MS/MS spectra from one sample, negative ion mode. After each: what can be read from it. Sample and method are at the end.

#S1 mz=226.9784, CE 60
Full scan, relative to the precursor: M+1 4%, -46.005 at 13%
major (over 30%): m/z 112.9857 [C2F3O2-] / 68.9958 [CF3-]
moderate (5 to 30%): m/z 136.9323 / 78.9591
minor (up to 5%): m/z 164.9277
Annotation?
The ion is C4HF6O4-. Estimated probability 0.98. RT = 2.5 min

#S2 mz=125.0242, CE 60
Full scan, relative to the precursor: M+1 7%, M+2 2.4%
major (over 30%): m/z 125.0245 [C6H5O3- (precursor)]
moderate (5 to 30%): m/z 97.0296 [C5H5O2- loss of CO] / 81.0345 [C5H5O- loss of CO2] / 78.9590 / 69.0348 [C4H5O- loss of C2O2]
minor (up to 5%): m/z 79.0188 [C5H3O- loss of CH2O2] / 62.9377
Annotation?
The ion is C6H5O3-. Estimated probability 1.00. RT = 2.3 min

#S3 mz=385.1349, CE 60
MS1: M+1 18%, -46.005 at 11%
major (over 30%): m/z 339.1305 [C13H23O10- loss of CH2O2] / 207.0875 [C8H15O6-] / 101.0244 [C4H5O3-] / 59.0138 [C2H3O2-]
moderate (5 to 30%): m/z 353.8010 / 101.0835 / 85.0297 [C4H5O2-] / 78.9596 / 71.0137 [C3H3O2-]
What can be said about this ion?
The ion is C14H25O12-. Estimated probability 1.00. RT = 2.5 min

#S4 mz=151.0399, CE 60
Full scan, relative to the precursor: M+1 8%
major (over 30%): m/z 151.0402 [C8H7O3- (precursor)] / 123.0453 [C7H7O2- loss of CO] / 122.0374 [C7H6O2-•]
moderate (5 to 30%): m/z 108.0220 [C6H4O2-•] / 105.0346 [C7H5O- loss of CH2O2] / 95.0503 [C6H7O- loss of C2O2]
minor (up to 5%): m/z 81.0349 [C5H5O- loss of C3H2O2] / 71.0142 [C3H3O2- loss of C5H4O] / 63.0033
Which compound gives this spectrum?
The ion is C8H7O3-. Estimated probability 1.00. RT = 2.4 min

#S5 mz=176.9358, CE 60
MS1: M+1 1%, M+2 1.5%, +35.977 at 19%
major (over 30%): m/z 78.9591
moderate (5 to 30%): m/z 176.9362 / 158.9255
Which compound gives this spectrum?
Unassigned. RT = 2.5 min

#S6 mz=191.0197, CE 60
major (over 30%): m/z 93.0346 / 87.0088 [C3H3O3-] / 85.0296 [C4H5O2-]
moderate (5 to 30%): m/z 127.0403 / 111.0088 [C5H3O3- loss of CH4O4] / 109.0294 / 102.9489 / 83.0502 / 71.0140 [C3H3O2-] / 67.0188 [C4H3O-] / 59.0139 [C2H3O2- acetate or sugar cross-ring ion] / 58.9588
minor (up to 5%): m/z 111.0451 / 81.0344 / 73.0294 [C3H5O2-] / 57.0344 [C3H5O-]
What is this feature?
[M-H]- of C6H8O7: Citric acid, O=C(O)CC(O)(CC(=O)O)C(=O)O. Likely class: Carboxylic acids and derivatives. Estimated probability 0.92. RT = 2.4 min.
Structure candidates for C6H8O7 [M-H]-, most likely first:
- 92% Citric acid, O=C(O)CC(O)(CC(=O)O)C(=O)O
- 8% not listed

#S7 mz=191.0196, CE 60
major (over 30%): m/z 93.0346 / 87.0088 [C3H3O3-] / 85.0296 [C4H5O2-]
moderate (5 to 30%): m/z 127.0403 / 111.0451 / 111.0088 [C5H3O3- loss of CH4O4] / 109.0294 / 102.9489 / 83.0502 / 81.0344 / 73.0296 [C3H5O2-] / 71.0138 [C3H3O2-] / 67.0190 [C4H3O-] / 59.0139 [C2H3O2- acetate or sugar cross-ring ion] / 58.9590 / 57.0346 [C3H5O-]
minor (up to 5%): m/z 173.0456 / 69.0346 [C4H5O-]
Annotation?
[M-H]- of C6H8O7: Citric acid, O=C(O)CC(O)(CC(=O)O)C(=O)O. Estimated probability 0.92. RT = 2.3 min.
Structure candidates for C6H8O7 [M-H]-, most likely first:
- 92% Citric acid, O=C(O)CC(O)(CC(=O)O)C(=O)O
- 8% not listed

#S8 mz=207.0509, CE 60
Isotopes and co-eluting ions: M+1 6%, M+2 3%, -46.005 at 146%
major (over 30%): m/z 162.9831 / 161.0457 [C6H9O5- loss of CH2O2] / 118.9932 / 78.9589 / 75.0031 / 73.0295 [C3H5O2-] / 71.0140 [C3H3O2-] / 59.0138 [C2H3O2-]
moderate (5 to 30%): m/z 178.9050 / 157.0862 / 147.8670 / 131.0354 [C5H7O4- loss of C2H4O3] / 85.0294 [C4H5O2-]
Which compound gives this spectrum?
The ion is C7H11O7-. Estimated probability 1.00. RT = 2.3 min

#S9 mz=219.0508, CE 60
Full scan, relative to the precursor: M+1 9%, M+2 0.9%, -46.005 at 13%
major (over 30%): m/z 93.0347 [C6H5O-] / 78.9590 / 67.0190 [C4H3O-]
moderate (5 to 30%): m/z 173.0455 [C7H9O5- loss of CH2O2] / 98.9557 / 96.9701 / 85.0295 [C4H5O2-] / 80.9634 / 71.0137 [C3H3O2-] / 51.9190
What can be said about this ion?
The ion is C8H11O7-. Estimated probability 1.00. RT = 2.4 min

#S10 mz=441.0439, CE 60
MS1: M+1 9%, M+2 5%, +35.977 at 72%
major (over 30%): m/z 191.0564 [C7H11O6-] / 169.0142 [C7H5O5-] / 125.0244 [C6H5O3-]
moderate (5 to 30%): m/z 360.8418 / 360.2567 / 343.0683 [C14H15O10- loss of H3PO4] / 338.9496 / 319.7321 / 173.0457 [C7H9O5-] / 109.9294 / 107.0139 / 96.9601 / 93.0346 [C6H5O-] / 85.0295 [C4H5O2-] / 78.9590 [O3P-] / 71.0034 / 59.0609
minor (up to 5%): m/z 61.0719
Identity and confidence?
Ion C14H18O14P-; neutral C14H19O14P, RDBE 6; structure open. RT = 2.3 min

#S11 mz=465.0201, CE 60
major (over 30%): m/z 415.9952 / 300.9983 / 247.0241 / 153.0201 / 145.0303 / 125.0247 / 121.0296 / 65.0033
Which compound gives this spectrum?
No annotation. RT = 2.4 min

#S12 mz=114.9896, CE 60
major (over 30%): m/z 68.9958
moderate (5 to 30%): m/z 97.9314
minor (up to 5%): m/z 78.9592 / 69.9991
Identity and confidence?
Not annotated. RT = 2.3 min

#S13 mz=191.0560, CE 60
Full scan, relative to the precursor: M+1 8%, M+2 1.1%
major (over 30%): m/z 191.0563 [C7H11O6- (precursor)] / 85.0296 [C4H5O2-]
moderate (5 to 30%): m/z 127.0400 [C6H7O3- loss of CH2O2 + H2O] / 111.0088 / 102.9488 / 93.0346 [C6H5O- loss of CH6O5] / 87.0088 [C3H3O3-] / 59.0139 [C2H3O2- acetate or sugar cross-ring ion]
minor (up to 5%): m/z 111.0451 [C6H7O2- loss of CH4O4] / 109.0295 [C6H5O2- loss of CH6O4] / 83.0502 [C5H7O-] / 81.0348 [C5H5O-] / 73.0294 [C3H5O2-] / 71.0139 [C3H3O2-] / 69.0345 [C4H5O-] / 67.0191 [C4H3O-] / 58.9588 / 57.0344 [C3H5O-]
Which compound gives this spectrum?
Putatively Quinic acid (C7H12O6, [M-H]-): O=C(O)C1(O)CC(O)C(O)C(O)C1 Co-elutes with S10, which gives this ion as a fragment: possibly formed in the source. RT = 2.3 min

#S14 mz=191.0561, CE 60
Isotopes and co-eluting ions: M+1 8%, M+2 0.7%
major (over 30%): m/z 191.0564 [C7H11O6- (precursor)] / 85.0296 [C4H5O2-]
moderate (5 to 30%): m/z 127.0403 [C6H7O3- loss of CH2O2 + H2O] / 111.0089 / 109.0296 [C6H5O2- loss of CH6O4] / 102.9490 / 93.0346 [C6H5O- loss of CH6O5] / 87.0088 [C3H3O3-] / 71.0140 [C3H3O2-] / 59.0139 [C2H3O2- acetate or sugar cross-ring ion]
minor (up to 5%): m/z 111.0451 [C6H7O2- loss of CH4O4] / 83.0502 [C5H7O-] / 81.0349 [C5H5O-] / 73.0295 [C3H5O2-] / 69.0345 [C4H5O-] / 67.0190 [C4H3O-] / 58.9588 / 57.0345 [C3H5O-]
What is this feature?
[M-H]-, C7H12O6, OC(=O)C1(O)CC(O)C(O)C(O)C1, Quinic acid [level 2]. RT = 2.4 min

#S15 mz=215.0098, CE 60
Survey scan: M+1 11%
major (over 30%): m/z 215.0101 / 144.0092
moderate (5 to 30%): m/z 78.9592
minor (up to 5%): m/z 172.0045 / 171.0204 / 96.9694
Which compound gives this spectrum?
Ion C10H3N2O4-, likely [M-H]- of C10H4N2O4; structure open. Estimated probability 0.98. RT = 2.4 min.
Structure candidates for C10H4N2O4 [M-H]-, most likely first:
- 49% pyrrolo[3,4-f]isoindole-1,3,5,7-tetrone, O=c1[nH]c(=O)c2cc3c(=O)[nH]c(=O)c3cc12
- 11% pyrrolo[3,4-e]isoindole-1,3,6,8-tetrone, O=c1[nH]c(=O)c2c1ccc1c(=O)[nH]c(=O)c12
- 4% 3,5-diiminofuro[3,4-f][2]benzofuran-1,7-dione, N=c1oc(=O)c2cc3c(=O)oc(=N)c3cc12
- 36% not listed

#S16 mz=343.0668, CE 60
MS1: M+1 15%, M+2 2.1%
major (over 30%): m/z 191.0564 [C7H11O6-] / 169.0144 [C7H5O5-] / 125.0245 [C6H5O3-] / 107.0140 / 93.0347 [C6H5O-]
moderate (5 to 30%): m/z 343.0669 [C14H15O10- (precursor)] / 173.0456 [C7H9O5-] / 155.0356 [C7H7O4-] / 137.0246 [C7H5O3-] / 124.0165 / 111.0451 [C6H7O2-] / 97.0296 [C5H5O2-] / 85.0296 [C4H5O2-] / 81.0346 [C5H5O-] / 69.0348 [C4H5O-] / 67.0189 [C4H3O-]
minor (up to 5%): m/z 87.0088 [C3H3O3-] / 59.0139 [C2H3O2-]
Identity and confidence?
The ion is C14H15O10-. Estimated probability 1.00. RT = 2.4 min

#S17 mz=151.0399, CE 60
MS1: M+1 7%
major (over 30%): m/z 151.0402 [C8H7O3- (precursor)] / 123.0452 [C7H7O2- loss of CO] / 122.0375 [C7H6O2-•]
moderate (5 to 30%): m/z 108.0216 / 105.0348 [C7H5O- loss of CH2O2] / 95.0506 [C6H7O- loss of C2O2] / 71.0139 [C3H3O2- loss of C5H4O]
minor (up to 5%): m/z 117.1523
Annotation?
The ion is C8H7O3-. Estimated probability 1.00. RT = 2.5 min

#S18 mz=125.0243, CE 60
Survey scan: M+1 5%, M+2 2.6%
major (over 30%): m/z 125.0245 [C6H5O3- (precursor)]
moderate (5 to 30%): m/z 97.0294 [C5H5O2- loss of CO] / 81.0345 [C5H5O- loss of CO2] / 79.0190 [C5H3O- loss of CH2O2] / 78.9590 / 69.0347 [C4H5O- loss of C2O2]
minor (up to 5%): m/z 64.9249
What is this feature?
The ion is C6H5O3-. Possibly formed in the source. Estimated probability 1.00. RT = 2.5 min

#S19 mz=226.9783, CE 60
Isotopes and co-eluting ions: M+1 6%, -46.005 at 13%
major (over 30%): m/z 112.9857 [C2F3O2-] / 68.9958 [CF3-]
moderate (5 to 30%): m/z 136.9324 / 78.9591
minor (up to 5%): m/z 164.9268
Best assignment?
The ion is C4HF6O4-. Likely class: Carboxylic acids and derivatives. Estimated probability 0.98. RT = 2.4 min

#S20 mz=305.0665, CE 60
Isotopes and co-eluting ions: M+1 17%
major (over 30%): m/z 137.0244 [C7H5O3-] / 125.0245 [C6H5O3- (piece *c1cc(O)c(O)c(O)c1)] / 109.0295 [C6H5O2-]
moderate (5 to 30%): m/z 305.0671 [C15H13O7- (precursor)] / 219.0666 [C12H11O4- loss of C3H2O3] / 179.0352 [C9H7O4- (piece *C1Oc2cc(O)cc(O)c2CC1O)] / 167.0352 [C8H7O4-] / 165.0193 [C8H5O4-] / 164.0121 / 139.0402 [C7H7O3-] / 124.0163 [C6H4O3-•] / 111.0454 [C6H7O2-] / 97.0296 [C5H5O2-] / 95.0139 [C5H3O2-] / 93.0346 [C6H5O-] / 83.0140 [C4H3O2-] / 81.0347 [C5H5O-] / 57.0346 [C3H5O-]
What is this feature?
Level 2: Epigallocatechin | C15H14O7 | [M-H]- | Oc1cc(O)c2c(c1)OC(c1cc(O)c(O)c(O)c1)C(O)C2 Stereochemistry is not determined. RT = 2.5 min

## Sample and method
Source: Quercus ilex
Instrument: Thermo Q Exactive Orbitrap
Run details: method: negative mode; treatment: combined stress (P. cinnamomi inoculation plus drought); material: leaf; time: day 12; chromatography: Reversed phase; ACQUITY UPLC BEH C18 (100 x 2.1mm,1.7um)
Dataset: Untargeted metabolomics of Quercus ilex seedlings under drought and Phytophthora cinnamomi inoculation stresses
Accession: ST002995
